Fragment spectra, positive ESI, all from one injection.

Scan(spectrumId=1, parentMz=456.3316, charge="1+", masses=[456.3311,379.2464,277.2159,144.1019,135.1166,121.1012,107.0851,105.0693,95.0853,93.0697,85.0283,81.0701,79.0539,69.0699,67.0541,60.0810,57.0335,55.0545], heights=[85,5,6,5,6,9,5,3,6,7,100,9,4,4,6,15,3,3], ann=["C25H46NO6+ precursor","C22H35O5+","C18H29O2+","C7H14NO2+","C10H15+","C9H13+","C8H11+","","C7H11+","C7H9+","C4H5O2+","C6H9+","","","C5H7+","C3H10N+","",""])
-> Level 3: CAR 18:2;O2 | C25H45NO6 | [M+H]+. Only the carbons, unsaturation and extra oxygens of the chain are known. tR 6.1 min.

Scan(spectrumId=2, parentMz=482.3475, charge="1+", masses=[464.3149,447.3116,446.3073,429.2992,411.2887,393.2768,365.2833,299.2363,281.2261,199.1480,197.1318,187.1484,185.1322,173.1320,171.1169,169.1015,161.1326,159.1169,157.1011,147.1167,145.1012,143.0855,135.1168,133.1011,131.0855,121.1012,119.0856,113.0957,109.1012,108.0477,107.0853,105.0698,95.0854,93.0699,81.0698,67.0543], heights=[14,22,15,94,100,21,13,15,29,15,13,13,13,17,14,15,18,37,20,26,36,21,13,17,16,19,25,13,21,22,20,23,27,23,20,16], ann=["","","","C27H41O4+","C27H39O3+","","","","","C15H19+","C15H17+","","C14H17+","C13H17+","C13H15+","C13H13+","","C12H15+","C12H13+","C11H15+","C11H13+","C11H11+","","C10H13+","C10H11+","C9H13+","C9H11+","C7H13O+","","","C8H11+","C8H9+","C7H11+","C7H9+","C6H9+","C5H7+"])
-> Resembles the [M+NH4]+ spectrum of 3-Dehydrocholic acid (CC(CCC(=O)O)C1CCC2C3C(O)CC4CC(=O)CCC4(C)C3CC(O)C12C, m/z 424.3057); the precursor differs by +C3H6O. (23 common, 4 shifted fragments) Likely C27H44O6, observed as [M+NH4]+. The link is tentative. tR 6.1 min.

Scan(spectrumId=3, parentMz=290.2686, charge="1+", masses=[290.2687,272.2592,242.2475,122.0811,118.0861,88.0756,86.0599,74.0599,71.0854,60.0445,58.0653,57.0701,56.0497], heights=[100,2,39,6,6,33,2,10,3,2,6,8,10], ann=["C16H36NO3+ precursor","C16H34NO2+","C15H32NO+","C4H12NO3+","C5H12NO2+","C4H10NO+","C4H8NO+","C3H8NO+","C5H11+","C2H6NO+","C3H8N+","C4H9+","C3H6N+"])
-> The ion is C16H36NO3+. Class: Organonitrogen compounds. tR 6.1 min.

Scan(spectrumId=4, parentMz=371.2570, charge="1+", masses=[371.2573,353.2469,335.2369,252.1873,237.1637,225.1634,211.1477,197.1320,185.1323,183.1171,173.1321,171.1164,169.1011,159.1166,157.1006,155.0856,147.1167,145.1011,143.0854,141.0701,135.1168,133.1010,131.0853,121.1009,119.0856,117.0698,107.0854,105.0698,101.0593,95.0854,93.0698,91.0543,81.0698,79.0542,67.0543,55.0545], heights=[78,100,9,8,13,8,12,15,6,11,6,9,11,14,17,10,7,17,11,6,7,8,13,8,10,8,13,20,6,14,16,12,20,10,10,8], ann=["C24H35O3+ precursor","C24H33O2+","C24H31O+","","C18H21+","C17H21+","C16H19+","C15H17+","C14H17+","C14H15+","C13H17+","C13H15+","C13H13+","C12H15+","C12H13+","C12H11+","C11H15+","C11H13+","C11H11+","C11H9+","C10H15+","C10H13+","C10H11+","C9H13+","C9H11+","C9H9+","C8H11+","C8H9+","C5H9O2+","C7H11+","C7H9+","C7H7+","C6H9+","C6H7+","C5H7+","C4H7+"])
-> The ion is C24H35O3+. May be an in-source fragment. tR 6.1 min.

Scan(spectrumId=5, parentMz=405.2628, charge="1+", masses=[405.2617,387.2519,363.2526,345.2411,327.2316,317.2471,299.2372,281.2258,255.2101,253.1962,211.1487,199.1479,187.1478,185.1323,173.1319,171.1168,161.1322,159.1168,147.1169,145.1006,143.0859,137.0959,133.1007,121.1009,121.0648,119.0855,109.1011,107.0856,105.0698,97.0642,95.0853,93.0698,81.0698,79.0542,67.0543], heights=[6,100,21,55,41,11,45,44,13,28,7,11,9,9,13,19,6,15,14,13,5,9,9,10,5,14,17,15,17,6,15,9,12,6,8], ann=["C24H37O5+ precursor","C24H35O4+","C22H35O4+","C22H33O3+","C22H31O2+","C21H33O2+","C21H31O+","C21H29+","C19H27+","","C16H19+","C15H19+","C14H19+","C14H17+","C13H17+","C13H15+","C12H17+","C12H15+","C11H15+","C11H13+","C11H11+","C9H13O+","C10H13+","C9H13+","C8H9O+","C9H11+","C8H13+","C8H11+","C8H9+","C6H9O+","C7H11+","C7H9+","C6H9+","C6H7+","C5H7+"])
-> Ion C24H37O5+, likely [M+H]+ of C24H36O5; structure open. Class: Steroids and steroid derivatives. tR 6.1 min.
Candidates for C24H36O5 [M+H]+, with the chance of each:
CC(=O)OC1CCC2(C)C(CCC3C4CCC(C(C)C(=O)O)C4(C)CC(=O)C32)C1 (0.20)
CC(=O)OCC(=O)C1C(C)CC2C3CCC4CC(O)CCC4(C)C3C(=O)CC21C (0.05)
CC(=O)OCC(=O)C1CCC2C3CCC4(C)CC(O)CCC4(C)C3C(=O)CC12C (0.05)
CC(=O)OC1(C)C(=O)OC2CC3C4CCC5CC(O)CCC5(C)C4CCC3(C)C21 (in silico) (0.04)
other (0.66)

Scan(spectrumId=6, parentMz=225.1959, charge="1+", masses=[225.1957,220.8423,210.1249,207.9398,166.0577,165.0541,143.1177,122.0681,121.0647,117.9798,109.0647,100.1120,95.0855,94.0732,93.0697,92.0573,91.0668,83.0854,81.0700,80.0574,79.0542,61.0398,60.0810,59.0687,58.0653,57.0701,55.0544], heights=[100,1,3,1,8,2,12,4,3,2,2,36,2,10,9,2,1,14,2,2,4,17,1,1,3,2,8], ann=["C13H25N2O+ precursor","","","","","","C7H15N2O+ from *NC(=O)NC1CCCCC1","","C8H9O+","","C7H9O+","C6H14N+ from *NC1CCCCC1","C7H11+","","C7H9+","","","C6H11+ from *C1CCCCC1","C6H9+","","C6H7+","","","","C3H8N+","C4H9+","C4H7+"])
-> [M+H]+ of C13H24N2O: Dicyclohexylurea, O=C(NC1CCCCC1)NC1CCCCC1. Class: Organic carbonic acids and derivatives. tR 6.1 min.
Candidates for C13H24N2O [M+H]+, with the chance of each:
Dicyclohexylurea, O=C(NC1CCCCC1)NC1CCCCC1 (0.97)
other (0.03)

Scan(spectrumId=7, parentMz=426.3203, charge="1+", masses=[391.2848,373.2729,355.2625,337.2518,261.1847,247.1692,231.1746,213.1638,211.1485,207.1373,199.1478,187.1484,185.1320,173.1327,171.1165,161.1325,159.1169,157.1010,147.1167,145.1011,143.0856,135.1170,133.1011,131.0854,121.1011,119.0855,109.1012,107.0855,105.0697,95.0854,93.0699,91.0637,81.0698,79.0541,67.0542,55.0544], heights=[4,100,58,4,5,6,4,9,4,3,4,3,4,3,4,9,9,5,11,11,3,4,11,4,8,14,4,15,11,7,6,3,7,5,4,3], ann=["C24H39O4+","C24H37O3+","C24H35O2+","C24H33O+","","","","C16H21+","C16H19+","","C15H19+","C14H19+","C14H17+","C13H17+","C13H15+","C12H17+","C12H15+","C12H13+","C11H15+","C11H13+","C11H11+","C10H15+","C10H13+","C10H11+","C9H13+","C9H11+","C8H13+","C8H11+","C8H9+","C7H11+","C7H9+","","C6H9+","C6H7+","C5H7+","C4H7+"])
-> Putatively cholic acid (C24H40O5, [M+NH4]+): CC(CCC(=O)O)C1CCC2C3C(O)CC4CC(O)CCC4(C)C3CC(O)C12C. Belongs to Lipids and lipid-like molecules / Steroids and steroid derivatives. tR 6.2 min.

Scan(spectrumId=8, parentMz=200.2369, charge="1+", masses=[200.2372,153.9556,146.9616,128.9505,114.9712,85.1011,71.0855,57.0701,55.9345], heights=[100,1,1,1,1,4,10,22,1], ann=["C13H30N+ precursor","","","","","C6H13+","C5H11+","C4H9+",""])
-> The ion is C13H30N+. Class: Organonitrogen compounds. tR 6.2 min.

Scan(spectrumId=9, parentMz=817.5809, charge="1+", masses=[373.2729,355.2624,337.2523,261.1851,247.1688,245.1529,231.1742,213.1636,211.1479,199.1479,187.1479,185.1321,173.1324,171.1166,161.1322,159.1167,157.1014,147.1166,145.1010,143.0854,135.1168,133.1010,131.0856,121.1011,119.0855,109.1012,107.0855,105.0698,101.0596,95.0855,93.0698,91.0541,81.0699,79.0541,67.0542,55.0543], heights=[100,52,4,6,9,4,5,9,8,8,4,7,5,5,8,13,6,16,13,4,5,15,5,8,17,6,18,14,4,10,8,7,9,6,5,4], ann=["C24H37O3+","C24H35O2+","","C17H25O2+","C16H23O2+","","C16H23O+","C16H21+","C16H19+","C15H19+","C14H19+","C14H17+","C13H17+","C13H15+","C12H17+","C12H15+","C12H13+","C11H15+","C11H13+","","C10H15+","C10H13+","C10H11+","C9H13+","C9H11+","C8H13+","C8H11+","C8H9+","C5H9O2+","C7H11+","C7H9+","C7H7+","C6H9+","C6H7+","C5H7+","C4H7+"])
-> The ion is C48H81O10+. Class: Steroids and steroid derivatives. tR 6.2 min.
Candidates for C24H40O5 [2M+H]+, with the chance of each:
cholic acid, CC(CCC(=O)O)C1CCC2C3C(O)CC4CC(O)CCC4(C)C3CC(O)C12C (0.30)
other (0.70)

Scan(spectrumId=10, parentMz=355.2617, charge="1+", masses=[355.2625,337.2526,254.2024,245.1540,241.1946,239.1793,227.1793,213.1635,211.1478,199.1482,187.1482,185.1323,183.1168,173.1321,171.1167,161.1326,159.1168,157.1011,147.1168,145.1012,143.0856,135.1168,133.1012,131.0855,121.1010,119.0855,109.1012,107.0854,105.0698,101.0597,95.0854,93.0698,81.0698,79.0541,67.0543,55.0544], heights=[100,5,4,4,4,6,4,10,4,7,4,6,4,4,5,4,14,7,10,13,3,4,11,8,7,15,6,14,15,4,10,11,12,7,6,6], ann=["C24H35O2+ precursor","C24H33O+","C19H26+•","C16H21O2+","C18H25+","C18H23+","C17H23+","C16H21+","C16H19+","C15H19+","C14H19+","C14H17+","C14H15+","C13H17+","C13H15+","C12H17+","C12H15+","C12H13+","C11H15+","C11H13+","C11H11+","C10H15+","C10H13+","C10H11+","C9H13+","C9H11+","C8H13+","C8H11+","C8H9+","C5H9O2+","C7H11+","C7H9+","C6H9+","C6H7+","C5H7+","C4H7+"])
-> The ion is C24H35O2+. Class: Steroids and steroid derivatives. May be an in-source fragment. tR 6.2 min.

Scan(spectrumId=11, parentMz=391.2833, charge="1+", masses=[373.2728,355.2625,337.2513,331.2618,319.2416,255.2106,245.1531,241.1958,239.1791,227.1784,213.1636,199.1479,185.1326,173.1319,171.1167,161.1323,159.1166,157.1009,147.1167,145.1011,143.0852,135.1167,133.1011,131.0855,121.1012,119.0855,117.0697,109.1010,107.0854,105.0698,95.0854,93.0698,81.0698,79.0541,67.0542,55.0544], heights=[14,100,8,4,4,4,4,4,4,4,15,6,6,4,6,8,12,7,10,14,4,5,13,6,7,14,4,8,16,16,12,12,12,6,6,6], ann=["C24H37O3+","C24H35O2+","C24H33O+","","","","C16H21O2+","C18H25+","","C17H23+","C16H21+","C15H19+","C14H17+","C13H17+","C13H15+","C12H17+","C12H15+","C12H13+","C11H15+","C11H13+","C11H11+","C10H15+","C10H13+","C10H11+","C9H13+","C9H11+","C9H9+","C8H13+","C8H11+","C8H9+","C7H11+","C7H9+","C6H9+","C6H7+","C5H7+","C4H7+"])
-> [M+H-H2O]+ of cholic acid (C24H40O5); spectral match. CC(CCC(=O)O)C1CCC2C3C(O)CC4CC(O)CCC4(C)C3CC(O)C12C Isomers are not excluded. tR 6.2 min.

Scan(spectrumId=12, parentMz=484.3618, charge="1+", masses=[484.3632,431.3147,413.3041,395.2935,253.1954,241.1945,239.1801,227.1794,213.1636,201.1631,199.1483,187.1479,185.1318,173.1323,171.1164,161.1324,159.1167,157.1012,147.1167,145.1011,143.0857,135.1167,133.1011,131.0853,121.1010,119.0854,115.0388,109.1012,107.0855,105.0698,95.0854,93.0698,81.0697,79.0542,69.0698,67.0543], heights=[5,98,100,10,4,4,4,8,12,4,6,5,7,9,9,11,18,7,14,21,6,7,14,9,10,14,4,10,16,15,19,12,13,7,4,7], ann=["C27H50NO6+ precursor","C27H43O4+","C27H41O3+","C27H39O2+","C19H25+","C18H25+","","C17H23+","C16H21+","","C15H19+","C14H19+","C14H17+","C13H17+","C13H15+","C12H17+","C12H15+","C12H13+","C11H15+","C11H13+","C11H11+","C10H15+","C10H13+","C10H11+","C9H13+","C9H11+","C5H7O3+","C8H13+","C8H11+","C8H9+","C7H11+","C7H9+","C6H9+","C6H7+","","C5H7+"])
-> The ion is C27H50NO6+. Class: Steroids and steroid derivatives. tR 6.2 min.

Scan(spectrumId=13, parentMz=565.3840, charge="1+", masses=[529.3624,524.2566,511.3521,494.3255,431.3145,413.3048,379.3005,281.2259,253.1940,213.1634,185.1325,173.1324,171.1165,161.1321,159.1164,157.1009,147.1167,145.1009,143.0854,135.1166,133.1010,133.0607,131.0855,119.0855,109.1012,107.0853,105.0700,97.1010,95.0854,93.0699,91.0542,88.0393,87.0551,81.0700,70.0288,69.0699], heights=[73,18,100,34,19,16,23,12,22,12,11,14,14,11,35,20,15,31,20,11,18,89,14,24,21,30,24,11,22,17,12,15,55,25,12,11], ann=["C31H49N2O5+","","C31H47N2O4+","C31H44NO4+","C27H43O4+","C27H41O3+","","C21H29+","C19H25+","C16H21+","C14H17+","C13H17+","C13H15+","C12H17+","C12H15+","C12H13+","C11H15+","C11H13+","C11H11+","C10H15+","C10H13+","C4H9N2O3+","C10H11+","C9H11+","C8H13+","C8H11+","C8H9+","C7H13+","C7H11+","C7H9+","C7H7+","C3H6NO2+","C3H7N2O+","C6H9+","C3H4NO+","C5H9+"])
-> Ion C31H53N2O7+, likely [M+H]+ of C31H52N2O7; structure open. Class: Steroids and steroid derivatives. tR 6.3 min.

Scan(spectrumId=14, parentMz=404.2059, charge="1+", masses=[387.1795,267.1225,147.0649,129.0546,121.0647,111.0439,105.0698,93.0698,85.0282,83.0490,69.0335], heights=[3,4,5,4,38,3,100,17,4,4,13], ann=["","C14H19O5+","C6H11O4+","C6H9O3+","C8H9O+","","C8H9+","C7H9+","","","C4H5O+"])
-> Ion C22H30NO6+, likely [M+NH4]+ of C22H26O6; structure open. tR 6.3 min.
Candidates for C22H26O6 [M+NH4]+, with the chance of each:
Cc1ccc(C2OC3COC(c4ccc(C)cc4)OC3C(C(O)CO)O2)cc1 (0.47)
Cc1ccc(C2OCC(C(O)C(O)C3COC(c4ccc(C)cc4)O3)O2)cc1 (0.09)
Cc1ccccc1C1OC2COC(c3ccccc3C)OC2C(C(O)CO)O1 (0.04)
Cc1ccc(C2OCC(C3OC(c4ccc(C)cc4)OC3C(O)CO)O2)cc1 (0.03)
other (0.37)

Scan(spectrumId=15, parentMz=382.2943, charge="1+", masses=[382.2943,241.1430,203.1794,144.1018,123.1166,109.1011,97.1012,95.0853,85.0283,83.0854,81.0697,69.0699,67.0542,60.0809,57.0337,55.0544], heights=[100,4,3,4,9,14,4,5,89,6,7,51,4,19,3,5], ann=["C22H40NO4+ precursor","C13H21O4+","","C7H14NO2+","C9H15+","C8H13+","","C7H11+","C4H5O2+","C6H11+","C6H9+","C5H9+","C5H7+","C3H10N+","","C4H7+"])
-> Fragments are those of a acylcarnitine. Mass fits CAR 15:2, C22H39NO4, as [M+H]+. tR 6.3 min.

Scan(spectrumId=16, parentMz=482.3279, charge="1+", masses=[446.3080,429.2986,428.2974,337.2519,319.2412,227.1788,227.1434,213.1635,211.1476,209.1323,201.1631,199.1479,185.1323,183.1167,174.0943,173.1324,171.1168,161.1322,159.1167,157.1010,147.1165,145.1011,143.0854,133.1011,131.0854,121.1010,119.0855,109.1012,107.0854,105.0699,95.0854,93.0698,92.0528,81.0698,75.0262,67.0543], heights=[27,9,57,15,7,4,5,7,5,10,3,5,6,4,7,3,5,4,7,7,6,8,4,7,6,4,7,4,8,9,8,6,18,7,100,4], ann=["C27H44NO2S+","","C27H42NOS+","C24H33O+","C24H31+","","C16H19O+","C16H21+","C16H19+","C16H17+","","C15H19+","C14H17+","C14H15+","C8H16NOS+","","C13H15+","C12H17+","C12H15+","C12H13+","C11H15+","C11H13+","C11H11+","C10H13+","C10H11+","C9H13+","C9H11+","C8H13+","C8H11+","C8H9+","C7H11+","C7H9+","C3H10NS+","C6H9+","C3H7S+",""])
-> The ion is C27H48NO4S+. Class: Steroids and steroid derivatives. tR 6.4 min.

Scan(spectrumId=17, parentMz=595.3732, charge="1+", masses=[559.3506,541.3419,541.2652,337.2522,319.2417,227.1428,213.1636,211.1480,209.1321,205.0969,199.1476,188.0705,185.1329,183.1174,171.1163,170.0599,169.1010,159.1159,159.0918,157.1009,147.1168,146.0601,145.1008,144.0809,143.0860,133.1012,131.0855,130.0652,119.0856,107.0855,105.0696,95.0855,93.0697,91.0541,85.0644,81.0697], heights=[14,90,6,59,9,10,8,11,13,61,9,100,8,6,7,6,6,7,27,13,7,46,8,14,7,7,9,10,12,11,9,7,6,6,6,10], ann=["","C35H45N2O3+","","C24H33O+","C24H31+","C16H19O+","C16H21+","C16H19+","C16H17+","C11H13N2O2+ from *NC(Cc1c[nH]c2ccccc12)C(=O)O","C15H19+","C11H10NO2+ from *C(Cc1c[nH]c2ccccc12)C(=O)O","C14H17+","C14H15+","C13H15+","C11H8NO+","C13H13+","C12H15+","C10H11N2+ tryptophan immonium","C12H13+","C11H15+","C9H8NO+","C11H13+","C10H10N+","C11H11+","C10H13+","C10H11+","C9H8N+ indolylmethyl (quinolinium)","C9H11+","C8H11+","C8H9+","C7H11+","C7H9+","","","C6H9+"])
-> Neutral formula C35H50N2O6 ([M+H]+); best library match Trp-CA, SMILES CC(CCC(=O)NC(Cc1c[nH]c2ccccc12)C(=O)O)C1CCC2C3C(O)CC4CC(O)CCC4(C)C3CC(O)C12C. tR 6.4 min.

Scan(spectrumId=18, parentMz=515.3508, charge="1+", masses=[480.3148,462.3042,339.2676,321.2575,254.2033,239.1793,215.1789,213.1642,211.1483,206.0841,201.1637,185.1322,177.1272,175.1479,163.1119,161.1322,159.1168,157.1006,149.1326,147.1167,145.1012,135.1166,133.1010,131.0853,126.0218,124.0426,121.1013,119.0855,109.1011,107.0855,105.0700,95.0853,93.0699,85.0647,81.0697,67.0542], heights=[30,100,18,12,6,6,7,5,6,7,8,4,5,7,4,6,8,4,5,7,7,6,6,4,4,79,6,10,6,12,11,7,9,12,10,5], ann=["C27H46NO4S+","C27H44NO3S+","C24H35O+","","","C18H23+","C16H23+","","","C8H16NO3S+","C15H21+","C14H17+","C12H17O+","C13H19+","C11H15O+","C12H17+","C12H15+","","C11H17+","C11H15+","C11H13+","C10H15+","C10H13+","C10H11+","C2H8NO3S+","C3H10NO2S+","C9H13+","C9H11+","C8H13+","C8H11+","C8H9+","C7H11+","C7H9+","C5H9O+","C6H9+","C5H7+"])
-> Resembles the [M+NH4]+ spectrum of Taurochenodeoxycholic acid (CC(CCC(=O)NCCS(=O)(=O)O)C1CCC2C3C(O)CC4CC(O)CCC4(C)C3CCC12C, m/z 517.3306); the precursor differs by +CH2 -O. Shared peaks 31, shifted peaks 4. So [M+NH4]+ of C27H47NO5S. The scaffold is a hypothesis. tR 6.4 min.

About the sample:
Sample origin: Mus musculus
MS platform: Q Exactive
Run details: extract: 70% methanol; material: gallbladder; genotype: Baat knockout
Data set: BAAT knockout mouse metabolome
